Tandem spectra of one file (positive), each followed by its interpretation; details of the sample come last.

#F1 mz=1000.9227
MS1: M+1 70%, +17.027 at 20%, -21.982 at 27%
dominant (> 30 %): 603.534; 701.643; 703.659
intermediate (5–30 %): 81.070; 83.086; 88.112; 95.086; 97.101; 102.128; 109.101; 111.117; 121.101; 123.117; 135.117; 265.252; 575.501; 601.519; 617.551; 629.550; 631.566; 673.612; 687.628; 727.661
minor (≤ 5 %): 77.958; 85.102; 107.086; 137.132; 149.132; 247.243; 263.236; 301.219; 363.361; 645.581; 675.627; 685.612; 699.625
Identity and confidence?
Composition C64H122NO6+; not identified further. Likely class: Glycerolipids. Retention 1060 s. Collision energy 25.
Peaks:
- 81.070 C6H9+
- 83.086 C6H11+
- 95.086 C7H11+
- 97.101 C7H13+
- 109.101 C8H13+
- 111.117 C8H15+
- 121.101 C9H13+
- 123.117 C9H15+
- 135.117 C10H15+
- 601.519 C39H69O4+
- 603.534 C39H71O4+
- 617.551 C40H73O4+
- 629.550 C41H73O4+
- 631.566 C41H75O4+
- 645.581 C42H77O4+
- 673.612 C44H81O4+
- 687.628 C45H83O4+
- 701.643 C46H85O4+
- 703.659 C46H87O4+
- 727.661 C48H87O4+

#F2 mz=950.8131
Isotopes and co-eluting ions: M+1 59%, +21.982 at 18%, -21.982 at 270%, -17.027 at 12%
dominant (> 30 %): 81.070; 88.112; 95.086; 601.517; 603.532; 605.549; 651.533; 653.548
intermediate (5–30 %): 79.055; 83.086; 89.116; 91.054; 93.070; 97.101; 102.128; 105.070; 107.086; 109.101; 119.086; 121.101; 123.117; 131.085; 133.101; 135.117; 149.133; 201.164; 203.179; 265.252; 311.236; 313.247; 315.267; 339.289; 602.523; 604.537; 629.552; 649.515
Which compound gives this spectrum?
Composition C61H108NO6+; not identified further. Likely class: Glycerolipids. Retention 1056 s. Collision energy 25.
Peaks:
- 79.055 C6H7+
- 81.070 C6H9+
- 83.086 C6H11+
- 91.054 C7H7+
- 93.070 C7H9+
- 95.086 C7H11+
- 97.101 C7H13+
- 105.070 C8H9+
- 107.086 C8H11+
- 109.101 C8H13+
- 119.086 C9H11+
- 121.101 C9H13+
- 123.117 C9H15+
- 131.085 C10H11+
- 133.101 C10H13+
- 135.117 C10H15+
- 149.133 C11H17+
- 201.164 C15H21+
- 203.179 C15H23+
- 265.252 C18H33O+
- 311.236 C22H31O+
- 339.289 C21H39O3+
- 605.549 C39H73O4+
- 629.552 C41H73O4+
- 651.533 C43H71O4+

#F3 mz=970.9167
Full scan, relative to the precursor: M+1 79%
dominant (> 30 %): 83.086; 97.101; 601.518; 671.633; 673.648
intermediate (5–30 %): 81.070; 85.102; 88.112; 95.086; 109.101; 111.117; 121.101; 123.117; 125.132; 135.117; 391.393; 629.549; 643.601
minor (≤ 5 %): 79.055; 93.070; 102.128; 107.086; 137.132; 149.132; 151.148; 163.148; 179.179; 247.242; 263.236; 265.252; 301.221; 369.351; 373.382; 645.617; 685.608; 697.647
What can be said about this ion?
Formula only (level 4): ion C63H120NO5+; adduct uncertain. Retention 1062 s. Collision energy 25.
Peaks:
- 81.070 C6H9+
- 83.086 C6H11+
- 85.102 C6H13+
- 88.112 C5H14N+
- 95.086 C7H11+
- 97.101 C7H13+
- 109.101 C8H13+
- 111.117 C8H15+
- 121.101 C9H13+
- 123.117 C9H15+
- 125.132 C9H17+
- 135.117 C10H15+
- 137.132 C10H17+
- 391.393 C27H51O+
- 601.518 C39H69O4+
- 629.549 C41H73O4+
- 643.601 C43H79O3+
- 671.633 C45H83O3+
- 673.648 C45H85O3+

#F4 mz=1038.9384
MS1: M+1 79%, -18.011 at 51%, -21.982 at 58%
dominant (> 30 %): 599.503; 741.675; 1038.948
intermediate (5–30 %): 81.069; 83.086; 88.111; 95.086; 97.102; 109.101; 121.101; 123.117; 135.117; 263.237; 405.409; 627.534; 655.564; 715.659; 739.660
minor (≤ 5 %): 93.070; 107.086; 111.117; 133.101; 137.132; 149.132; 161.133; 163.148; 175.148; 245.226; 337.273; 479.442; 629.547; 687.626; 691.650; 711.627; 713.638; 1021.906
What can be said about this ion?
Composition C67H124NO6+; not identified further. Likely class: Glycerolipids. Retention 1056 s. Collision energy 25.
Peaks:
- 81.069 C6H9+
- 83.086 C6H11+
- 95.086 C7H11+
- 97.102 C7H13+
- 109.101 C8H13+
- 121.101 C9H13+
- 123.117 C9H15+
- 135.117 C10H15+
- 263.237 C18H31O+
- 405.409 C28H53O+
- 599.503 C39H67O4+
- 627.534 C41H71O4+
- 655.564 C43H75O4+
- 711.627 C47H83O4+
- 715.659 C47H87O4+
- 739.660 C49H87O4+
- 741.675 C49H89O4+
- 1038.948 precursor

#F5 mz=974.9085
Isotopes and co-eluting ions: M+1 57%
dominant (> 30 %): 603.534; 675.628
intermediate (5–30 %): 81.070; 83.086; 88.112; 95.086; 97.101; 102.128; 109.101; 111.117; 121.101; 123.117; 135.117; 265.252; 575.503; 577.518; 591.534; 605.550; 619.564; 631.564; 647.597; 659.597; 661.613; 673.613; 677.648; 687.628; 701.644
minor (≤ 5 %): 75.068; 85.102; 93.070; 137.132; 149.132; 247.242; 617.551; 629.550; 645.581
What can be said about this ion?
Composition C62H120NO6+; not identified further. Likely class: Glycerolipids. Retention 1061 s. Collision energy 25.
Peaks:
- 81.070 C6H9+
- 83.086 C6H11+
- 85.102 C6H13+
- 95.086 C7H11+
- 97.101 C7H13+
- 109.101 C8H13+
- 111.117 C8H15+
- 121.101 C9H13+
- 123.117 C9H15+
- 135.117 C10H15+
- 265.252 C18H33O+
- 575.503 C37H67O4+
- 577.518 C37H69O4+
- 591.534 C38H71O4+
- 603.534 C39H71O4+
- 605.550 C39H73O4+
- 617.551 C40H73O4+
- 619.564 C40H75O4+
- 631.564 C41H75O4+
- 645.581 C42H77O4+
- 647.597 C42H79O4+
- 659.597 C43H79O4+
- 661.613 C43H81O4+
- 673.613 C44H81O4+
- 675.628 C44H83O4+
- 677.648 C44H85O4+
- 687.628 C45H83O4+
- 701.644 C46H85O4+

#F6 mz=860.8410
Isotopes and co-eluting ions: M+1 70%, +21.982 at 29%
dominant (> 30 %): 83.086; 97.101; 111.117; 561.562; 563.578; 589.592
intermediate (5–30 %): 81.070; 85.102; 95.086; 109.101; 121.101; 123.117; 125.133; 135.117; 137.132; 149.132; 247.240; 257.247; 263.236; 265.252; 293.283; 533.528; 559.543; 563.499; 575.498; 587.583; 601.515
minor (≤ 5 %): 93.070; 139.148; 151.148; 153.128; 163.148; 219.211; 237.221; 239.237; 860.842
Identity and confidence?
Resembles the [M+NH4]+ spectrum of TG 54:2 (m/z 904.8328); the precursor differs by -CO2. Likely C56H106O4, observed as [M+NH4]+. The scaffold is a hypothesis. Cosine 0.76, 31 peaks. Retention 1059 s. Collision energy 25.
Peaks:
- 93.070 C7H9+
- 95.086 C7H11+
- 97.101 C7H13+
- 109.101 C8H13+
- 111.117 C8H15+
- 121.101 C9H13+
- 123.117 C9H15+
- 125.133 C9H17+
- 135.117 C10H15+
- 137.132 C10H17+
- 149.132 C11H17+
- 151.148 C11H19+
- 153.128 C10H17O+
- 163.148 C12H19+
- 219.211 C16H27+
- 237.221 C16H29O+
- 239.237 C16H31O+
- 265.252 C18H33O+
- 533.528 C36H69O2+
- 561.562 C38H73O2+
- 563.578 C38H75O2+
- 589.592 C40H77O2+
- 860.842 precursor

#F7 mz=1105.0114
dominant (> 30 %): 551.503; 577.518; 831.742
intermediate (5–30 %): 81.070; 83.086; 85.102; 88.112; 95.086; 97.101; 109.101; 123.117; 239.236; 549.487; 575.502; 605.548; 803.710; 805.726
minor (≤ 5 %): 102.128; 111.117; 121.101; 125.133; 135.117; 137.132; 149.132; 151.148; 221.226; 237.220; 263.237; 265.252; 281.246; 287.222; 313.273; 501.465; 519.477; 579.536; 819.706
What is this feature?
Composition C69H134NO8+; not identified further. Likely class: Glycerolipids. Retention 1055 s. Collision energy 25.
Peaks:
- 81.070 C6H9+
- 83.086 C6H11+
- 85.102 C6H13+
- 95.086 C7H11+
- 97.101 C7H13+
- 109.101 C8H13+
- 123.117 C9H15+
- 137.132 C10H17+
- 239.236 C16H31O+
- 519.477 C34H63O3+
- 803.710 C51H95O6+
- 805.726 C51H97O6+
- 831.742 C53H99O6+

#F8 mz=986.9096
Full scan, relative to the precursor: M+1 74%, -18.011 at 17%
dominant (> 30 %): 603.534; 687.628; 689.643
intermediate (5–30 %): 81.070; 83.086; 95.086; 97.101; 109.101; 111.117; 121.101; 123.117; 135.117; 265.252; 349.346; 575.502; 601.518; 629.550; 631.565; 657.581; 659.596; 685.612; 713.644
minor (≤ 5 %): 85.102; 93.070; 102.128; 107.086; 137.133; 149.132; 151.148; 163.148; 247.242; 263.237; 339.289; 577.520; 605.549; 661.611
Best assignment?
triacylglycerol; TG 60:3; C63H116O6; [M+NH4]+. Only the total of carbons and double bonds is known. Retention 1055 s. Collision energy 25.
Peaks:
- 81.070 C6H9+
- 83.086 C6H11+
- 95.086 C7H11+
- 97.101 C7H13+
- 109.101 C8H13+
- 111.117 C8H15+
- 121.101 C9H13+
- 123.117 C9H15+
- 135.117 C10H15+
- 263.237 C18H31O+
- 265.252 C18H33O+
- 349.346 C24H45O+
- 575.502 C37H67O4+
- 601.518 C39H69O4+
- 603.534 C39H71O4+
- 605.549 C39H73O4+
- 629.550 C41H73O4+
- 631.565 C41H75O4+
- 657.581 C43H77O4+
- 659.596 C43H79O4+
- 685.612 C45H81O4+
- 687.628 C45H83O4+
- 689.643 C45H85O4+
- 713.644 C47H85O4+

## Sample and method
Source: Mus musculus
Instrument: Thermo Q Exactive Plus Orbitrap
Material: liver
Genotype: wild type
Treatment: 24 h fasting, no NAC
Method: positive mode, reversed phase C18
Sample: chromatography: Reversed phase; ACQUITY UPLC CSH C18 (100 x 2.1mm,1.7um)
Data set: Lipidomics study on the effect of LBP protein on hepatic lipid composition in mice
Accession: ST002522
